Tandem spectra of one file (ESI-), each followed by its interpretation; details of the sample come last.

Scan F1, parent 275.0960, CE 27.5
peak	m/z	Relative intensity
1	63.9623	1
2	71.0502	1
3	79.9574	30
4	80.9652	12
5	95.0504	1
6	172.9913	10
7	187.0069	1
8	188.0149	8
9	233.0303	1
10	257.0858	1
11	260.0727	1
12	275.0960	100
Likely formula C12H20O5S ([M-H]-, ion C12H19O5S-).
Assigned peaks: 275.0960 C12H19O5S- (precursor); 188.0149 C7H8O4S-•; 172.9913 C6H5O4S- (loss of C6H14O); 80.9652 HO3S- (loss of C12H18O2)

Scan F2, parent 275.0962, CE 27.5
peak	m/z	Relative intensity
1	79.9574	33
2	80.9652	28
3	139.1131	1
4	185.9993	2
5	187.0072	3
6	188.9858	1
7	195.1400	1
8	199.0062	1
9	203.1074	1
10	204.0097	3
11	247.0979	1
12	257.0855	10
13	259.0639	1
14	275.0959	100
Likely formula C12H20O5S ([M-H]-, ion C12H19O5S-).
Assigned peaks: 275.0959 C12H19O5S- (precursor); 257.0855 C12H17O4S- (loss of H2O); 187.0072 C7H7O4S- (loss of C5H12O); 80.9652 HO3S- (loss of C12H18O2)

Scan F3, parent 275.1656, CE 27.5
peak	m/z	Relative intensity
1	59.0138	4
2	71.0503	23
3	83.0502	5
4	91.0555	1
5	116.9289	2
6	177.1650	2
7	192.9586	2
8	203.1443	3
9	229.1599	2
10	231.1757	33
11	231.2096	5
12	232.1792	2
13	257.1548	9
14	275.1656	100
The ion is C17H23O3-.
Assigned peaks: 275.1656 C17H23O3- (precursor); 257.1548 C17H21O2- (loss of H2O); 231.1757 C16H23O- (loss of CO2); 229.1599 C16H21O- (loss of CH2O2); 203.1443 C14H19O- (loss of C3H4O2); 177.1650 C13H21- (loss of C4H2O3); 83.0502 C5H7O- (loss of C12H16O2); 71.0503 C4H7O-; 59.0138 C2H3O2-

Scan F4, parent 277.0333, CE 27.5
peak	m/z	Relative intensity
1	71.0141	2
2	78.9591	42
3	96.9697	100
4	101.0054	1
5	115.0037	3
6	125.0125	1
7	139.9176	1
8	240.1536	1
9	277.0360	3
Likely formula C6H15O10P ([M-H]-, ion C6H14O10P-). Class: Organic phosphoric acids and derivatives.
Assigned peaks: 277.0360 C6H14O10P- (precursor); 96.9697 H2O4P- (loss of C6H12O6); 78.9591 O3P- (loss of C6H14O7)
Candidates, with the chance of each: O=P(O)(O)OC(O)C(O)C(O)C(O)C(O)CO as [M-H]-, p=0.29; Xylitol 5-phosphate, O=P(O)(O)OCC(O)C(O)C(O)CO as [M+HCOO]-, p=0.16; O=P(O)(O)OCC(O)C(O)C(O)C(O)C(O)O as [M-H]- (in silico), p=0.03; other, p=0.52

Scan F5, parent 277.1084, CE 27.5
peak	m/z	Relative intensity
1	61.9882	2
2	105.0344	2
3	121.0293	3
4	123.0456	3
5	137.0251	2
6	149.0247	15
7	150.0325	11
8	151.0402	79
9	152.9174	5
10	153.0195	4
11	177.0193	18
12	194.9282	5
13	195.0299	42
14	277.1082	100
Likely formula C15H18O5 ([M-H]-, ion C15H17O5-). Class: Cinnamic acids and derivatives.
Assigned peaks: 277.1082 C15H17O5- (precursor); 195.0299 C9H7O5- (loss of C6H10); 177.0193 C9H5O4- (loss of C6H12O); 153.0195 C7H5O4- (loss of C8H12O); 151.0402 C8H7O3- (loss of C7H10O2); 150.0325 C8H6O3-•; 149.0247 C8H5O3- (loss of C7H12O2)
Candidates for C15H18O5 [M-H]-, with the chance of each: O=C(C=Cc1cc(O)c(O)c(O)c1)OC1CCCCC1 (in silico), p=0.17; other, p=0.83

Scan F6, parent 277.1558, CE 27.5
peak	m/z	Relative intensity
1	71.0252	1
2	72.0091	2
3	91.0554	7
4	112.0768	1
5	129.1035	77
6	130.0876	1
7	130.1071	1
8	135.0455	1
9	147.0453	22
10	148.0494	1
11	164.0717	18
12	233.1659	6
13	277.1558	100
The ion is C15H21N2O3-. Class: Carboxylic acids and derivatives.
Assigned peaks: 277.1558 C15H21N2O3- (precursor); 233.1659 C14H21N2O- (loss of CO2); 164.0717 C9H10NO2- (loss of C6H11NO); 147.0453 C9H7O2- (loss of C6H14N2O); 129.1035 C6H13N2O- (loss of C9H8O2); 91.0554 C7H7- (loss of C8H14N2O3)

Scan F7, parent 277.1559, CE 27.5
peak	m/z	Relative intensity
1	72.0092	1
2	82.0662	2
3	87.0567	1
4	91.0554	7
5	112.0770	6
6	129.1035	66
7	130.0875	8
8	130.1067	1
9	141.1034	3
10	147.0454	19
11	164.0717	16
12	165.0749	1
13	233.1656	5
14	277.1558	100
The ion is C15H21N2O3-. Class: Carboxylic acids and derivatives.
Assigned peaks: 277.1558 C15H21N2O3- (precursor); 233.1656 C14H21N2O- (loss of CO2); 164.0717 C9H10NO2- (loss of C6H11NO); 147.0454 C9H7O2- (loss of C6H14N2O); 141.1034 C7H13N2O- (loss of C8H8O2); 130.0875 C6H12NO2- (loss of C9H9NO); 129.1035 C6H13N2O- (loss of C9H8O2); 112.0770 C6H10NO- (loss of C9H11NO2); 91.0554 C7H7- (loss of C8H14N2O3)

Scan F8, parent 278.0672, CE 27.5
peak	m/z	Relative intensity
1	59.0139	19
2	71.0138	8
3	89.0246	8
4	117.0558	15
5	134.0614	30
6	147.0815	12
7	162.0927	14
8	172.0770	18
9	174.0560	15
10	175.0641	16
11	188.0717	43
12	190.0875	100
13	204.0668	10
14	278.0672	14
Likely formula C13H13NO6 ([M-H]-, ion C13H12NO6-).
Assigned peaks: 278.0672 C13H12NO6- (precursor); 204.0668 C11H10NO3- (loss of C2H2O3); 190.0875 C11H12NO2- (loss of C2O4); 188.0717 C11H10NO2- (loss of C2H2O4); 175.0641 C10H9NO2-•; 174.0560 C10H8NO2- (loss of C3H4O4); 172.0770 C11H10NO- (loss of C2H2O5); 162.0927 C10H12NO- (loss of C3O5); 147.0815 C10H11O- (loss of C3HNO5); 134.0614 C8H8NO- (loss of C5H4O5); 89.0246 C3H5O3- (loss of C10H7NO3); 71.0138 C3H3O2-; 59.0139 C2H3O2-

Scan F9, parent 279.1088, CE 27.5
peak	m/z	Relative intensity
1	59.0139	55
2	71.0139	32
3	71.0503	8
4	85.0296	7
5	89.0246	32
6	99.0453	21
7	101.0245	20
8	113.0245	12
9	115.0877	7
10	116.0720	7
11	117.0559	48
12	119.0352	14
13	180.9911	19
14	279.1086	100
Likely formula C11H20O8 ([M-H]-, ion C11H19O8-). Class: Fatty Acyls.
Assigned peaks: 279.1086 C11H19O8- (precursor); 119.0352 C4H7O4- (loss of C7H12O4); 117.0559 C5H9O3- (loss of C6H10O5); 113.0245 C5H5O3- (loss of C6H14O5); 101.0245 C4H5O3- (loss of C7H14O5); 99.0453 C5H7O2- (loss of C6H12O6); 89.0246 C3H5O3- (loss of C8H14O5); 85.0296 C4H5O2- (loss of C7H14O6); 71.0503 C4H7O-; 71.0139 C3H3O2-; 59.0139 C2H3O2-

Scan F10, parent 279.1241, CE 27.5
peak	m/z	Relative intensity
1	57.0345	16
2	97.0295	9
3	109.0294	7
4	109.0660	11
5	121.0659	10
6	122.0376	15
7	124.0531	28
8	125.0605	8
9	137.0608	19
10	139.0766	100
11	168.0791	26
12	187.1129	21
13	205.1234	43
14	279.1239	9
Likely formula C15H20O5 ([M-H]-, ion C15H19O5-).
Assigned peaks: 279.1239 C15H19O5- (precursor); 205.1234 C13H17O2- (loss of C2H2O3); 187.1129 C13H15O- (loss of C2H4O4); 168.0791 C9H12O3-•; 139.0766 C8H11O2- (loss of C7H8O3); 137.0608 C8H9O2- (loss of C7H10O3); 125.0605 C7H9O2- (loss of C8H10O3); 124.0531 C7H8O2-•; 122.0376 C7H6O2-•; 121.0659 C8H9O- (loss of C7H10O4); 109.0660 C7H9O- (loss of C8H10O4); 109.0294 C6H5O2- (loss of C9H14O3); 97.0295 C5H5O2- (loss of C10H14O3); 57.0345 C3H5O-
Candidates for C15H20O5 [M-H]-, with the chance of each: Phaseic acid, CC(C=CC1(O)C2(C)COC1(C)CC(=O)C2)=CC(=O)O, p=0.27; CC(C=CC12OCC1(O)CC(=O)CC2(C)C)=CC(=O)O, p=0.04; other, p=0.69

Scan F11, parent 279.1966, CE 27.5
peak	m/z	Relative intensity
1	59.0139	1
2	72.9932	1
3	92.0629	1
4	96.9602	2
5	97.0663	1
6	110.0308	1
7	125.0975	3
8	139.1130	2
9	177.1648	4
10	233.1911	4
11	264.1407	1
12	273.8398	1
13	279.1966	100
The ion is C17H27O3-.
Assigned peaks: 279.1966 C17H27O3- (precursor); 233.1911 C16H25O- (loss of CH2O2); 177.1648 C13H21- (loss of C4H6O3); 139.1130 C9H15O- (loss of C8H12O2); 125.0975 C8H13O- (loss of C9H14O2); 97.0663 C6H9O- (loss of C11H18O2); 92.0629 C7H8-•; 72.9932 C2HO3-; 59.0139 C2H3O2-

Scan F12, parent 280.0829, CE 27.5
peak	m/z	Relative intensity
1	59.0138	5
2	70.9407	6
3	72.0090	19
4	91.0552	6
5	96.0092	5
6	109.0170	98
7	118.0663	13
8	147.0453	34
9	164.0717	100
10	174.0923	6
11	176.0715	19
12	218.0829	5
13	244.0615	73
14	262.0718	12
The ion is C13H14NO6-. Class: Carboxylic acids and derivatives.
Assigned peaks: 262.0718 C13H12NO5- (loss of H2O); 244.0615 C13H10NO4- (loss of 2 H2O); 218.0829 C12H12NO3- (loss of CH2O3); 176.0715 C10H10NO2- (loss of C3H4O4); 174.0923 C11H12NO- (loss of C2H2O5); 164.0717 C9H10NO2- (loss of C4H4O4); 147.0453 C9H7O2- (loss of C4H7NO4); 118.0663 C8H8N- (loss of C5H6O6); 109.0170 C5H3NO2-•; 96.0092 C4H2NO2- (loss of C9H12O4); 91.0552 C7H7- (loss of C6H7NO6); 72.0090 C2H2NO2-; 59.0138 C2H3O2-

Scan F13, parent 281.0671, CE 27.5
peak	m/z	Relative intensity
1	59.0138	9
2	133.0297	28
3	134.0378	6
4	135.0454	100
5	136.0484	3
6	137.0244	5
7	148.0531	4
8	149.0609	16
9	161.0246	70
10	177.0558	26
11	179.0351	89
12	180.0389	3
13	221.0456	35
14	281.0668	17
The ion is C13H13O7-. Class: Cinnamic acids and derivatives.
Assigned peaks: 281.0668 C13H13O7- (precursor); 221.0456 C11H9O5- (loss of C2H4O2); 179.0351 C9H7O4- (loss of C4H6O3); 177.0558 C10H9O3- (loss of C3H4O4); 161.0246 C9H5O3- (loss of C4H8O4); 149.0609 C9H9O2- (loss of C4H4O5); 137.0244 C7H5O3- (loss of C6H8O4); 135.0454 C8H7O2- (loss of C5H6O5); 133.0297 C8H5O2- (loss of C5H8O5); 59.0138 C2H3O2-

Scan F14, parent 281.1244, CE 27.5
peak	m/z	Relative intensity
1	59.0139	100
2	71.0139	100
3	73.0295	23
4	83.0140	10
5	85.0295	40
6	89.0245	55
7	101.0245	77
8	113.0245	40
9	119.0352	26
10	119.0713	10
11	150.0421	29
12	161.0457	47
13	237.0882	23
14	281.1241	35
Likely formula C11H22O8 ([M-H]-, ion C11H21O8-).
Assigned peaks: 281.1241 C11H21O8- (precursor); 161.0457 C6H9O5- (loss of C5H12O3); 119.0713 C5H11O3- (loss of C6H10O5); 119.0352 C4H7O4- (loss of C7H14O4); 113.0245 C5H5O3- (loss of C6H16O5); 101.0245 C4H5O3- (loss of C7H16O5); 89.0245 C3H5O3- (loss of C8H16O5); 85.0295 C4H5O2- (loss of C7H16O6); 83.0140 C4H3O2- (loss of C7H18O6); 73.0295 C3H5O2-; 71.0139 C3H3O2-; 59.0139 C2H3O2-
Candidates for C11H22O8 [M-H]-, with the chance of each: CC(O)C(O)CCOC1OC(CO)C(O)C(O)C1O, p=0.06; CC(C)(O)C(O)COC1OC(CO)C(O)C(O)C1O (in silico), p=0.05; other, p=0.89

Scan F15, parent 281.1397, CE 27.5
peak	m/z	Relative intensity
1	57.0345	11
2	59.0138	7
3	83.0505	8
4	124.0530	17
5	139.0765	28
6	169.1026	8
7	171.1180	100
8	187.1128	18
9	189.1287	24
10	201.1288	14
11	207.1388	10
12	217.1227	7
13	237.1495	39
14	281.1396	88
Likely formula C15H22O5 ([M-H]-, ion C15H21O5-).
Assigned peaks: 281.1396 C15H21O5- (precursor); 237.1495 C14H21O3- (loss of CO2); 207.1388 C13H19O2- (loss of C2H2O3); 201.1288 C14H17O- (loss of CH4O4); 189.1287 C13H17O- (loss of C2H4O4); 187.1128 C13H15O- (loss of C2H6O4); 171.1180 C13H15- (loss of C2H6O5); 169.1026 C13H13- (loss of C2H8O5); 139.0765 C8H11O2- (loss of C7H10O3); 124.0530 C7H8O2-•; 83.0505 C5H7O- (loss of C10H14O4); 59.0138 C2H3O2-; 57.0345 C3H5O-
Candidates for C15H22O5 [M-H]-, with the chance of each: CC(C=CC1(O)C2(C)COC1(C)CC(O)C2)=CC(=O)O, p=0.39; CC1(CO)CC2C(O)C3COC(=O)C3=CC(C)(O)C2C1, p=0.06; other, p=0.55

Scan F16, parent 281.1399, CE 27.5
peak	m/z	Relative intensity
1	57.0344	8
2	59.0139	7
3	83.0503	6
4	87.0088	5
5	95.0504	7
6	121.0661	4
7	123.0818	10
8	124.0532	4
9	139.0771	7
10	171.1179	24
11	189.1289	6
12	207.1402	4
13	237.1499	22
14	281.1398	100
Likely formula C15H22O5 ([M-H]-, ion C15H21O5-). Class: Prenol lipids.
Assigned peaks: 281.1398 C15H21O5- (precursor); 237.1499 C14H21O3- (loss of CO2); 207.1402 C13H19O2- (loss of C2H2O3); 189.1289 C13H17O- (loss of C2H4O4); 171.1179 C13H15- (loss of C2H6O5); 139.0771 C8H11O2- (loss of C7H10O3); 124.0532 C7H8O2-•; 123.0818 C8H11O- (loss of C7H10O4); 121.0661 C8H9O- (loss of C7H12O4); 95.0504 C6H7O- (loss of C9H14O4); 87.0088 C3H3O3- (loss of C12H18O2); 83.0503 C5H7O- (loss of C10H14O4); 59.0139 C2H3O2-; 57.0344 C3H5O-
Candidates for C15H22O5 [M-H]-, with the chance of each: CC(C=CC1(O)C2(C)COC1(C)CC(O)C2)=CC(=O)O, p=0.43; CC(C=CC1CC2(CO2)CC(CC(=O)O)O1)=CCCO, p=0.09; other, p=0.48

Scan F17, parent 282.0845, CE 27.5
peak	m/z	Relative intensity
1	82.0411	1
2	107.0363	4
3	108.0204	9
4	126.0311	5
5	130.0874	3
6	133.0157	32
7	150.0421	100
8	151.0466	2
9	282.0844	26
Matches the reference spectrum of Guanosine. Formula C10H13N5O5, ion [M-H]-, structure C(O)C1OC(n2cnc3c(=O)nc(N)[nH]c32)C(O)C1O. (Purine nucleosides). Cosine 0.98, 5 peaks.
Assigned peaks: 282.0844 C10H12N5O5- (precursor); 150.0421 C5H4N5O- (*n1cnc2c(=O)nc(N)[nH]c21); 126.0311 C4H4N3O2- (loss of C6H8N2O3); 108.0204 C4H2N3O- (loss of C6H10N2O4); 107.0363 C4H3N4- (loss of C6H9NO5); 82.0411 C3H4N3-

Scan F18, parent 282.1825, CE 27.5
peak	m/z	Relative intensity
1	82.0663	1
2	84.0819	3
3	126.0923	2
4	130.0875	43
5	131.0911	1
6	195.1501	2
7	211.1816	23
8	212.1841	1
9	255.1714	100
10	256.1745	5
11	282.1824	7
Best ion formula, uncertain: C14H24N3O3-. Class: Carboxylic acids and derivatives.
Assigned peaks: 282.1824 C14H24N3O3- (precursor); 255.1714 C13H23N2O3- (loss of HCN); 211.1816 C12H23N2O- (loss of C2HNO2); 130.0875 C6H12NO2- (loss of C8H12N2O)

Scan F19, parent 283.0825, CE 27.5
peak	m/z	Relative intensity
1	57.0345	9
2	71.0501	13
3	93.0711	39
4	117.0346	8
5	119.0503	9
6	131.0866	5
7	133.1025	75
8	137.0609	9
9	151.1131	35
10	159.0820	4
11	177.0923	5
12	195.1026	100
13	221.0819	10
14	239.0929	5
Likely formula C13H16O7 ([M-H]-, ion C13H15O7-). Class: Carboxylic acids and derivatives.
Assigned peaks: 239.0929 C12H15O5- (loss of CO2); 221.0819 C12H13O4- (loss of CH2O3); 195.1026 C11H15O3- (loss of C2O4); 177.0923 C11H13O2- (loss of C2H2O5); 159.0820 C11H11O- (loss of C2H4O6); 151.1131 C10H15O- (loss of C3O6); 137.0609 C8H9O2- (loss of C5H6O5); 133.1025 C10H13- (loss of C3H2O7); 131.0866 C10H11- (loss of C3H4O7); 119.0503 C8H7O- (loss of C5H8O6); 117.0346 C8H5O- (loss of C5H10O6); 93.0711 C7H9- (loss of C6H6O7); 71.0501 C4H7O-; 57.0345 C3H5O-
Candidates for C13H16O7 [M-H]-, with the chance of each: Purpurogenic acid, O=C(O)C=CCCCCC1OC(=O)C(CO)=C1C(=O)O, p=0.29; CC(CO)C(C=CC(=O)O)(C=CC(=O)O)C=CC(=O)O, p=0.05; other, p=0.66

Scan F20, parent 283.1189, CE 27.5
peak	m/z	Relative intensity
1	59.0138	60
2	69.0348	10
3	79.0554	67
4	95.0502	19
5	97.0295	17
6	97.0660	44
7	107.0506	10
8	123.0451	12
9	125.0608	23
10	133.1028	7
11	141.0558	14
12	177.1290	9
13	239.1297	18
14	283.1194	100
The ion is C14H19O6-.
Assigned peaks: 283.1194 C14H19O6- (precursor); 239.1297 C13H19O4- (loss of CO2); 177.1290 C12H17O- (loss of C2H2O5); 141.0558 C7H9O3- (loss of C7H10O3); 133.1028 C10H13- (loss of C4H6O6); 125.0608 C7H9O2- (loss of C7H10O4); 123.0451 C7H7O2- (loss of C7H12O4); 107.0506 C7H7O- (loss of C7H12O5); 97.0660 C6H9O- (loss of C8H10O5); 97.0295 C5H5O2- (loss of C9H14O4); 95.0502 C6H7O- (loss of C8H12O5); 79.0554 C6H7-; 69.0348 C4H5O-; 59.0138 C2H3O2-

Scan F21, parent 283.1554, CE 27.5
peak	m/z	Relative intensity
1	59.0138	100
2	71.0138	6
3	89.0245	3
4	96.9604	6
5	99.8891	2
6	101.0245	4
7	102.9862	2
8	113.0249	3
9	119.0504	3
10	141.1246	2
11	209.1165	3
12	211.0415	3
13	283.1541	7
The ion is C15H23O5-.
Assigned peaks: 283.1541 C15H23O5- (precursor); 71.0138 C3H3O2-; 59.0138 C2H3O2-

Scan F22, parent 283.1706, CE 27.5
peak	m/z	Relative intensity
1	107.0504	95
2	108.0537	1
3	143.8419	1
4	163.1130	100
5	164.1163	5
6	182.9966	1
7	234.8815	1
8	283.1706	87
Likely formula C19H24O2 ([M-H]-, ion C19H23O2-). Class: Benzene and substituted derivatives.
Assigned peaks: 283.1706 C19H23O2- (precursor); 163.1130 C11H15O- (loss of C8H8O); 107.0504 C7H7O- (loss of C12H16O)
Candidates for C19H24O2 [M-H]-, with the chance of each: Cc1ccc(O)c(Cc2cc(C)cc(C(C)(C)C)c2O)c1, p=0.38; other, p=0.62

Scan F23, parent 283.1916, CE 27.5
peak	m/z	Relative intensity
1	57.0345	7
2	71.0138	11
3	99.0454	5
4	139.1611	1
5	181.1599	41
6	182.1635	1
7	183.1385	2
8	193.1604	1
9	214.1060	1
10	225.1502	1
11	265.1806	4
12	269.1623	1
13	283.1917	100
Likely formula C16H28O4 ([M-H]-, ion C16H27O4-). Class: Fatty Acyls.
Assigned peaks: 283.1917 C16H27O4- (precursor); 265.1806 C16H25O3- (loss of H2O); 183.1385 C11H19O2- (loss of C5H8O2); 181.1599 C12H21O- (loss of C4H6O3); 99.0454 C5H7O2- (loss of C11H20O2); 71.0138 C3H3O2-; 57.0345 C3H5O-
Candidates for C16H28O4 [M-H]-, with the chance of each: 13,15-dioxohexadecanoic acid, CC(=O)CC(=O)CCCCCCCCCCCC(=O)O, p=0.16; C=CCOC(=O)CCCCCCCCCCCC(=O)O (in silico), p=0.05; 4-dodecoxy-4-oxobut-2-enoic acid, CCCCCCCCCCCCOC(=O)C=CC(=O)O, p=0.05; 12-(3-acetyloxiran-2-yl)dodecanoic acid, CC(=O)C1OC1CCCCCCCCCCCC(=O)O, p=0.04; other, p=0.70

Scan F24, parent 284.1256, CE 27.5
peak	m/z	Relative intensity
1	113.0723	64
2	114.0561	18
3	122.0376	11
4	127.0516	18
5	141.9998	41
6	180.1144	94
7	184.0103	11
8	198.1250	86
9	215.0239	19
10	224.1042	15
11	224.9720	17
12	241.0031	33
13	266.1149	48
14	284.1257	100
The ion is C12H18N3O5-.
Assigned peaks: 284.1257 C12H18N3O5- (precursor); 266.1149 C12H16N3O4- (loss of H2O); 224.1042 C10H14N3O3- (loss of C2H4O2); 198.1250 C9H16N3O2- (loss of C3H2O3); 180.1144 C9H14N3O- (loss of C3H4O4); 127.0516 C5H7N2O2- (loss of C7H11NO3); 122.0376 C7H6O2-•; 114.0561 C5H8NO2- (loss of C7H10N2O3); 113.0723 C5H9N2O- (loss of C7H9NO4)

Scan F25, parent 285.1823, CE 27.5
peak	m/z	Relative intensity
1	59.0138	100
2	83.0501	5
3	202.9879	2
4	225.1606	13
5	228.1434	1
The ion is C14H25N2O4-.
Assigned peaks: 225.1606 C12H21N2O2- (loss of C2H4O2); 83.0501 C5H7O-; 59.0138 C2H3O2-
Candidates for C12H22N2O2 [M+CH3COO]-, with the chance of each: 1,8-diazacyclotetradecane-2,7-dione, O=C1CCCCC(=O)NCCCCCCN1, p=0.22; other, p=0.78

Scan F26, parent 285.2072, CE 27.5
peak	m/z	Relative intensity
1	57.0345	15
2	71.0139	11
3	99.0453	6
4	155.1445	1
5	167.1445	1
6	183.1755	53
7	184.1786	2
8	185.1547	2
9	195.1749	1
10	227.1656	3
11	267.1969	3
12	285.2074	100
Likely formula C16H30O4 ([M-H]-, ion C16H29O4-). Class: Fatty Acyls.
Assigned peaks: 285.2074 C16H29O4- (precursor); 267.1969 C16H27O3- (loss of H2O); 227.1656 C13H23O3- (loss of C3H6O); 183.1755 C12H23O- (loss of C4H6O3); 99.0453 C5H7O2- (loss of C11H22O2); 71.0139 C3H3O2-; 57.0345 C3H5O-

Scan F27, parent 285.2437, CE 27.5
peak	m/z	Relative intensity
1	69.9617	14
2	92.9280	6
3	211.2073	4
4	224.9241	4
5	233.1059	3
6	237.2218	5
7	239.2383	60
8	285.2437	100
The ion is C17H33O3-. Class: Fatty Acyls.
Assigned peaks: 285.2437 C17H33O3- (precursor); 239.2383 C16H31O- (loss of CH2O2); 211.2073 C14H27O- (loss of C3H6O2)

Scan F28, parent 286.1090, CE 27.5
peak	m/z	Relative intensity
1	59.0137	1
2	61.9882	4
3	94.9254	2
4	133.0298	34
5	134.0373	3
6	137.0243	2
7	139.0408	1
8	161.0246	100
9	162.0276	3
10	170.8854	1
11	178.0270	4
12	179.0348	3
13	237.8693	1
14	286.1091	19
Likely formula C16H17NO4 ([M-H]-, ion C16H16NO4-).
Assigned peaks: 286.1091 C16H16NO4- (precursor); 161.0246 C9H5O3- (loss of C7H11NO); 133.0298 C8H5O2- (loss of C8H11NO2)
Candidates for C16H17NO4 [M-H]-, with the chance of each: 2-methyl-N-[3-(2-oxochromen-7-yl)oxypropyl]prop-2-enamide, C=C(C)C(=O)NCCCOc1ccc2ccc(=O)oc2c1, p=0.10; N-[2-(2-oxochromen-7-yl)oxypropyl]but-2-enamide, CC=CC(=O)NCC(C)Oc1ccc2ccc(=O)oc2c1, p=0.04; 2-methyl-N-[2-(2-oxochromen-7-yl)oxypropyl]prop-2-enamide, C=C(C)C(=O)NCC(C)Oc1ccc2ccc(=O)oc2c1, p=0.04; other, p=0.82

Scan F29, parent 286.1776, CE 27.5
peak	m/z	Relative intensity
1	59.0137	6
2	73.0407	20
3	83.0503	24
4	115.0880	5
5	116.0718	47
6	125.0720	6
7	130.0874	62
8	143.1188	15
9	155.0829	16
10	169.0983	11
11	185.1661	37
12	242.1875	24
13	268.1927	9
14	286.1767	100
Likely formula C13H25N3O4 ([M-H]-, ion C13H24N3O4-).
Assigned peaks: 286.1767 C13H24N3O4- (precursor); 242.1875 C12H24N3O2- (loss of CO2); 185.1661 C10H21N2O- (loss of C3H3NO3); 169.0983 C8H13N2O2- (loss of C5H11NO2); 155.0829 C7H11N2O2- (loss of C6H13NO2); 143.1188 C7H15N2O- (loss of C6H9NO3); 130.0874 C6H12NO2- (loss of C7H12N2O2); 125.0720 C6H9N2O- (loss of C7H15NO3); 116.0718 C5H10NO2- (loss of C8H14N2O2); 115.0880 C5H11N2O- (loss of C8H13NO3); 83.0503 C5H7O-; 73.0407 C2H5N2O-; 59.0137 C2H3O2-
Candidates for C13H25N3O4 [M-H]-, with the chance of each: Gly-Val-Leu, CC(C)CC(NC(=O)C(NC(=O)CN)C(C)C)C(=O)O, p=0.05; Gly-Val-Ile, CCC(C)C(NC(=O)C(NC(=O)CN)C(C)C)C(=O)O, p=0.05; other, p=0.90

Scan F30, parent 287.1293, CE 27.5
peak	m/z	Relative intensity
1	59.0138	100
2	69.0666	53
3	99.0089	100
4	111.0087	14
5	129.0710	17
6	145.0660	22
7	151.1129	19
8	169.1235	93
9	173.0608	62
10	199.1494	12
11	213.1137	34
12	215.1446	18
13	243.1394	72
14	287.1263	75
No annotation.
